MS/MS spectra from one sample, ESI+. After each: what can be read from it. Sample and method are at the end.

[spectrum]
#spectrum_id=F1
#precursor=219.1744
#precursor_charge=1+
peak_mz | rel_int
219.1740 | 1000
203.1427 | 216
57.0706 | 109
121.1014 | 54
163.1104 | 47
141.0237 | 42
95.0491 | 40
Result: Ion formula C15H23O+; adduct and structure open. May be an in-source fragment. (p = 1.00). Elutes at 274 s.
Annotated peaks: 219.1740: C15H23O+ precursor; 203.1427: C14H19O+ (CH4 lost); 121.1014: C9H13+ (C6H10O lost); 95.0491: C6H7O+; 57.0706: C4H9+

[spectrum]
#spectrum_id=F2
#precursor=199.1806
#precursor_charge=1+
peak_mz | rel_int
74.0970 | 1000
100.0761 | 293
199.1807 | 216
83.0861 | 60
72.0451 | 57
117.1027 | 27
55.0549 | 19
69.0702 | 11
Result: Likely formula C11H22N2O ([M+H]+, ion C11H23N2O+). Class: Organic carbonic acids and derivatives. (p = 0.96). Elutes at 275 s.
Annotated peaks: 199.1807: C11H23N2O+ precursor; 100.0761: C5H10NO+ (C6H13N lost); 83.0861: C6H11+; 74.0970: C4H12N+; 72.0451: C3H6NO+
Possible structures for C11H22N2O [M+H]+ (probability): 3-cyclohexyl-1,1-diethylurea, CCN(CC)C(=O)NC1CCCCC1, p=0.20; other, p=0.80

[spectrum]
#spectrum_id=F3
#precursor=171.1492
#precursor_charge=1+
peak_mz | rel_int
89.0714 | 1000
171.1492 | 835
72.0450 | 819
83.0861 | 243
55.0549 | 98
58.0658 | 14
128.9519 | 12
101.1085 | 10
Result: Likely formula C9H18N2O ([M+H]+, ion C9H19N2O+). (p = 0.91). Elutes at 277 s.
Annotated peaks: 171.1492: C9H19N2O+ precursor; 89.0714: C3H9N2O+ (C6H10 lost); 83.0861: C6H11+ (C3H8N2O lost); 72.0450: C3H6NO+ (C6H13N lost); 55.0549: C4H7+
Possible structures for C9H18N2O [M+H]+ (probability): 3-Cyclohexyl-1,1-dimethylurea, CN(C)C(=O)NC1CCCCC1, p=0.28; other, p=0.72

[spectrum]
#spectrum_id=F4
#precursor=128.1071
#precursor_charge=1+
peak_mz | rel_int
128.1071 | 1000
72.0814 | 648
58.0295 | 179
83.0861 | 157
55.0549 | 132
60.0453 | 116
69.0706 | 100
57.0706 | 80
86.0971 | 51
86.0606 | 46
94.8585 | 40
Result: Ion formula C7H14NO+; adduct and structure open. (p = 0.97). Elutes at 278 s.
Annotated peaks: 128.1071: C7H14NO+ precursor; 86.0971: C5H12N+ (C2H2O lost); 86.0606: C4H8NO+ (C3H6 lost); 83.0861: C6H11+ (CH3NO lost); 72.0814: C4H10N+ (C3H4O lost); 69.0706: C5H9+ (C2H5NO lost); 60.0453: C2H6NO+ (C5H8 lost); 58.0295: C2H4NO+ (C5H10 lost); 57.0706: C4H9+ (C3H5NO lost); 55.0549: C4H7+ (C3H7NO lost)

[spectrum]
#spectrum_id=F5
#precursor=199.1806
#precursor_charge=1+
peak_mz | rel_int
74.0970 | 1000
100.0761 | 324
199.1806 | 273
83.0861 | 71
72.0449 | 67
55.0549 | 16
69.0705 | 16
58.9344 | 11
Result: Likely formula C11H22N2O ([M+H]+, ion C11H23N2O+). Class: Organic carbonic acids and derivatives. (p = 0.96). Elutes at 280 s.
Annotated peaks: 199.1806: C11H23N2O+ precursor; 100.0761: C5H10NO+ (C6H13N lost); 83.0861: C6H11+; 74.0970: C4H12N+; 72.0449: C3H6NO+
Possible structures for C11H22N2O [M+H]+ (probability): 3-cyclohexyl-1,1-diethylurea, CCN(CC)C(=O)NC1CCCCC1, p=0.20; other, p=0.80

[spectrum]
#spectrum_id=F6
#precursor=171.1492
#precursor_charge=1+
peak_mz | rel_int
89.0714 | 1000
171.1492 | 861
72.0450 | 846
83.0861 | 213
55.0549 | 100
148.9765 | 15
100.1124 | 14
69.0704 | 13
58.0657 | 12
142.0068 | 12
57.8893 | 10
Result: Likely formula C9H18N2O ([M+H]+, ion C9H19N2O+). (p = 0.91). Elutes at 282 s.
Annotated peaks: 171.1492: C9H19N2O+ precursor; 89.0714: C3H9N2O+ (C6H10 lost); 83.0861: C6H11+ (C3H8N2O lost); 72.0450: C3H6NO+ (C6H13N lost); 55.0549: C4H7+
Possible structures for C9H18N2O [M+H]+ (probability): 3-Cyclohexyl-1,1-dimethylurea, CN(C)C(=O)NC1CCCCC1, p=0.28; other, p=0.72

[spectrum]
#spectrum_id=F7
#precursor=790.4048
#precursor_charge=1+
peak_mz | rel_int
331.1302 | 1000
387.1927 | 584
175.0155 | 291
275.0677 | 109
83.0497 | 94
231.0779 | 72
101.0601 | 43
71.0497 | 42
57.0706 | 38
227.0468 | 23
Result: Unknown. Elutes at 287 s.

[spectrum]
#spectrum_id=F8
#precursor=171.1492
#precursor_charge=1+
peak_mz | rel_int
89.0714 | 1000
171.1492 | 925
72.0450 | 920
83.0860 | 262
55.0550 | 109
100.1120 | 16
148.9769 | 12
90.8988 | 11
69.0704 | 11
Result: Likely formula C9H18N2O ([M+H]+, ion C9H19N2O+). (p = 0.91). Elutes at 290 s.
Annotated peaks: 171.1492: C9H19N2O+ precursor; 89.0714: C3H9N2O+ (C6H10 lost); 83.0860: C6H11+ (C3H8N2O lost); 72.0450: C3H6NO+ (C6H13N lost); 55.0550: C4H7+
Possible structures for C9H18N2O [M+H]+ (probability): 3-Cyclohexyl-1,1-dimethylurea, CN(C)C(=O)NC1CCCCC1, p=0.28; other, p=0.72

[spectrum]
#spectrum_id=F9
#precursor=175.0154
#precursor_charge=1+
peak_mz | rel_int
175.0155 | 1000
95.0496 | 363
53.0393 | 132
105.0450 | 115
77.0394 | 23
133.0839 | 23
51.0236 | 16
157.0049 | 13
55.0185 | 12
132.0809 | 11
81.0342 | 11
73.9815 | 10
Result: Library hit: Phenylphosphoric acid; C6H7O4P; [M+H]+; O=P(O)(O)Oc1ccccc1. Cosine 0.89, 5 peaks. Possibly an in-source product of F7. Elutes at 290 s.
Annotated peaks: 175.0155: C6H8O4P+ precursor; 157.0049: C6H6O3P+ (H2O lost); 95.0496: C6H7O+ (piece *Oc1ccccc1); 77.0394: C6H5+ phenyl; 53.0393: C4H5+

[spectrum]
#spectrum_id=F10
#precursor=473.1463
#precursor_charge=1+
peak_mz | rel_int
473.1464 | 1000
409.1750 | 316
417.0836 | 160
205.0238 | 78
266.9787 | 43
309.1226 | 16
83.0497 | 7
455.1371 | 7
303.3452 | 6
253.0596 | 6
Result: No confident match or formula. Elutes at 292 s.

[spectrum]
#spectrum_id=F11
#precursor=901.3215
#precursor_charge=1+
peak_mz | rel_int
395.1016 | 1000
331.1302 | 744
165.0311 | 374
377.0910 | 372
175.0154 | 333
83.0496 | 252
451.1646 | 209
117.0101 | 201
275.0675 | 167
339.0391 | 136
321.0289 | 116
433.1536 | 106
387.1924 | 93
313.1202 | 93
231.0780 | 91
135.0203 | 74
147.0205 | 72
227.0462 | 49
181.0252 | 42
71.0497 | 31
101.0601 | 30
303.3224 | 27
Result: No confident match or formula. Elutes at 292 s.

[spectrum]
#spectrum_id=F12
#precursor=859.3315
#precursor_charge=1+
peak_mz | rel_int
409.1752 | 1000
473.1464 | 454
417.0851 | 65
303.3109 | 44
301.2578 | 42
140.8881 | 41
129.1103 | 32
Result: No annotation. Elutes at 293 s.

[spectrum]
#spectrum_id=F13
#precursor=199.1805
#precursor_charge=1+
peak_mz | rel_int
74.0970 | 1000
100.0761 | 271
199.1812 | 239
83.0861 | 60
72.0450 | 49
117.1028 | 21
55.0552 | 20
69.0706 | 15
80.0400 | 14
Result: Likely formula C11H22N2O ([M+H]+, ion C11H23N2O+). Class: Organic carbonic acids and derivatives. (p = 0.96). Elutes at 295 s.
Annotated peaks: 199.1812: C11H23N2O+ precursor; 100.0761: C5H10NO+ (C6H13N lost); 83.0861: C6H11+; 74.0970: C4H12N+; 72.0450: C3H6NO+
Possible structures for C11H22N2O [M+H]+ (probability): 3-cyclohexyl-1,1-diethylurea, CCN(CC)C(=O)NC1CCCCC1, p=0.20; other, p=0.80

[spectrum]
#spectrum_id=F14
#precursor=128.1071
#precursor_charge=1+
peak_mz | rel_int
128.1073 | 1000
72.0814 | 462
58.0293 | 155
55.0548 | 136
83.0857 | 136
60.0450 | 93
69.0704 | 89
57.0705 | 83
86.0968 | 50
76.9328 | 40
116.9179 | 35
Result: Ion formula C7H14NO+; adduct and structure open. (p = 0.97). Elutes at 295 s.
Annotated peaks: 128.1073: C7H14NO+ precursor; 86.0968: C5H12N+ (C2H2O lost); 83.0857: C6H11+ (CH3NO lost); 72.0814: C4H10N+ (C3H4O lost); 69.0704: C5H9+ (C2H5NO lost); 60.0450: C2H6NO+ (C5H8 lost); 58.0293: C2H4NO+ (C5H10 lost); 57.0705: C4H9+ (C3H5NO lost); 55.0548: C4H7+ (C3H7NO lost)

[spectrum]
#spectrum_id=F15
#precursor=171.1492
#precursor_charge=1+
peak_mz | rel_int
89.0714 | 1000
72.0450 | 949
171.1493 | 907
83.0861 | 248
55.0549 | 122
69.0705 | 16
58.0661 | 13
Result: Likely formula C9H18N2O ([M+H]+, ion C9H19N2O+). (p = 0.91). Elutes at 296 s.
Annotated peaks: 171.1493: C9H19N2O+ precursor; 89.0714: C3H9N2O+ (C6H10 lost); 83.0861: C6H11+ (C3H8N2O lost); 72.0450: C3H6NO+ (C6H13N lost); 55.0549: C4H7+
Possible structures for C9H18N2O [M+H]+ (probability): 3-Cyclohexyl-1,1-dimethylurea, CN(C)C(=O)NC1CCCCC1, p=0.28; other, p=0.72

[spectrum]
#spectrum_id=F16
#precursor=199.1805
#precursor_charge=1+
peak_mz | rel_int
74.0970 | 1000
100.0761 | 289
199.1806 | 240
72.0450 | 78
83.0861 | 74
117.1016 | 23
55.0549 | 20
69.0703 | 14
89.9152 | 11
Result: Likely formula C11H22N2O ([M+H]+, ion C11H23N2O+). Class: Organic carbonic acids and derivatives. (p = 0.96). Elutes at 301 s.
Annotated peaks: 199.1806: C11H23N2O+ precursor; 100.0761: C5H10NO+ (C6H13N lost); 83.0861: C6H11+; 74.0970: C4H12N+; 72.0450: C3H6NO+
Possible structures for C11H22N2O [M+H]+ (probability): 3-cyclohexyl-1,1-diethylurea, CCN(CC)C(=O)NC1CCCCC1, p=0.20; other, p=0.80

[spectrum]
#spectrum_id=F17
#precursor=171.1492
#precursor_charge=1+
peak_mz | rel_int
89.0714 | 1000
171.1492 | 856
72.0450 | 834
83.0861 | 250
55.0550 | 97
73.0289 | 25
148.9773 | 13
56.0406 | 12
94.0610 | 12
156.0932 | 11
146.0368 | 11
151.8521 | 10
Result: Likely formula C9H18N2O ([M+H]+, ion C9H19N2O+). (p = 0.91). Elutes at 301 s.
Annotated peaks: 171.1492: C9H19N2O+ precursor; 89.0714: C3H9N2O+ (C6H10 lost); 83.0861: C6H11+ (C3H8N2O lost); 72.0450: C3H6NO+ (C6H13N lost); 55.0550: C4H7+
Possible structures for C9H18N2O [M+H]+ (probability): 3-Cyclohexyl-1,1-dimethylurea, CN(C)C(=O)NC1CCCCC1, p=0.28; other, p=0.72

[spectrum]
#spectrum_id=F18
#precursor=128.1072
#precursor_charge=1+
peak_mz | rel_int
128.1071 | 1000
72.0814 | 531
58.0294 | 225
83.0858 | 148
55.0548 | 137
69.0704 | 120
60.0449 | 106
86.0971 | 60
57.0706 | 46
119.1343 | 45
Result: Ion formula C7H14NO+; adduct and structure open. (p = 0.97). Elutes at 301 s.
Annotated peaks: 128.1071: C7H14NO+ precursor; 86.0971: C5H12N+ (C2H2O lost); 83.0858: C6H11+ (CH3NO lost); 72.0814: C4H10N+ (C3H4O lost); 69.0704: C5H9+ (C2H5NO lost); 60.0449: C2H6NO+ (C5H8 lost); 58.0294: C2H4NO+ (C5H10 lost); 57.0706: C4H9+ (C3H5NO lost); 55.0548: C4H7+ (C3H7NO lost)

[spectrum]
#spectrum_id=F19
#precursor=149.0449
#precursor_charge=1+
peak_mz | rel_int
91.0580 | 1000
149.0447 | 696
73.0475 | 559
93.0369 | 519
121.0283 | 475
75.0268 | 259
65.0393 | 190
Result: Unknown. Elutes at 302 s.

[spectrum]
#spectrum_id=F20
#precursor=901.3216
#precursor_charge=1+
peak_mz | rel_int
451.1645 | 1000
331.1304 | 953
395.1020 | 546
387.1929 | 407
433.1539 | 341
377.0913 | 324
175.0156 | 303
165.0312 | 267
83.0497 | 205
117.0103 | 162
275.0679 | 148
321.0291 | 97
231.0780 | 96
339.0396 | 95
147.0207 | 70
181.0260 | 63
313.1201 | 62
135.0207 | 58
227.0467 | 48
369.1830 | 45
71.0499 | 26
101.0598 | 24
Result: Unassigned. Elutes at 303 s.

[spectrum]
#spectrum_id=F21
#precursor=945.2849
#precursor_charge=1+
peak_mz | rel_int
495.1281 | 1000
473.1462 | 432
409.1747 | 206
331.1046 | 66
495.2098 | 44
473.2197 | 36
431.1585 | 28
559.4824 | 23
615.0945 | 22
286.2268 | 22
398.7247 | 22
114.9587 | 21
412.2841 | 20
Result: Unknown. Elutes at 304 s.

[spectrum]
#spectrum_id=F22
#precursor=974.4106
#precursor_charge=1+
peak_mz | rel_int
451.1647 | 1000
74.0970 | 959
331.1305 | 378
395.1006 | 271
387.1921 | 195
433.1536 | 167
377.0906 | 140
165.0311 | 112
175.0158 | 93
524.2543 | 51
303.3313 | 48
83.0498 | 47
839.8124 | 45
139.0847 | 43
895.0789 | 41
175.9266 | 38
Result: No confident match or formula. Elutes at 305 s.

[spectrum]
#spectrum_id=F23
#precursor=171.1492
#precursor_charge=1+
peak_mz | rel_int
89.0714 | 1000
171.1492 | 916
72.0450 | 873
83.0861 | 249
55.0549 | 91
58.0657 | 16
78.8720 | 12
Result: Likely formula C9H18N2O ([M+H]+, ion C9H19N2O+). (p = 0.91). Elutes at 306 s.
Annotated peaks: 171.1492: C9H19N2O+ precursor; 89.0714: C3H9N2O+ (C6H10 lost); 83.0861: C6H11+ (C3H8N2O lost); 72.0450: C3H6NO+ (C6H13N lost); 55.0549: C4H7+
Possible structures for C9H18N2O [M+H]+ (probability): 3-Cyclohexyl-1,1-dimethylurea, CN(C)C(=O)NC1CCCCC1, p=0.28; other, p=0.72

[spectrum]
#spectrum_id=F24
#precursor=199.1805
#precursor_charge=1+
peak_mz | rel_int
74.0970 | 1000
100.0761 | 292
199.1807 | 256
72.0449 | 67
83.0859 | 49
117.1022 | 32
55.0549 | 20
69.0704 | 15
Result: Likely formula C11H22N2O ([M+H]+, ion C11H23N2O+). Class: Organic carbonic acids and derivatives. (p = 0.96). Elutes at 306 s.
Annotated peaks: 199.1807: C11H23N2O+ precursor; 100.0761: C5H10NO+ (C6H13N lost); 83.0859: C6H11+; 74.0970: C4H12N+; 72.0449: C3H6NO+
Possible structures for C11H22N2O [M+H]+ (probability): 3-cyclohexyl-1,1-diethylurea, CCN(CC)C(=O)NC1CCCCC1, p=0.20; other, p=0.80

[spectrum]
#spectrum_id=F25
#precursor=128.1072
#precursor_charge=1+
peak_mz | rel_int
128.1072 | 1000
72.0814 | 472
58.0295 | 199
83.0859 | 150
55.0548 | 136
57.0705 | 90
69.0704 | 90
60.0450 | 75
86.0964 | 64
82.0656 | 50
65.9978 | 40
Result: Ion formula C7H14NO+; adduct and structure open. (p = 0.97). Elutes at 309 s.
Annotated peaks: 128.1072: C7H14NO+ precursor; 86.0964: C5H12N+ (C2H2O lost); 83.0859: C6H11+ (CH3NO lost); 82.0656: C5H8N+ (C2H6O lost); 72.0814: C4H10N+ (C3H4O lost); 69.0704: C5H9+ (C2H5NO lost); 60.0450: C2H6NO+ (C5H8 lost); 58.0295: C2H4NO+ (C5H10 lost); 57.0705: C4H9+ (C3H5NO lost); 55.0548: C4H7+ (C3H7NO lost)

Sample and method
Organism or sample type: Escherichia coli
Acquired on: Q Exactive HF
Preparation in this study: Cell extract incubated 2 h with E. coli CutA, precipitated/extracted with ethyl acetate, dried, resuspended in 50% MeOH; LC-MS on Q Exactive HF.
This injection: strain: BW25113; material: cell extract; treatment: incubated with E. coli CutA; genotype: wild type; extract: ethyl acetate, resuspended in 50% methanol
Data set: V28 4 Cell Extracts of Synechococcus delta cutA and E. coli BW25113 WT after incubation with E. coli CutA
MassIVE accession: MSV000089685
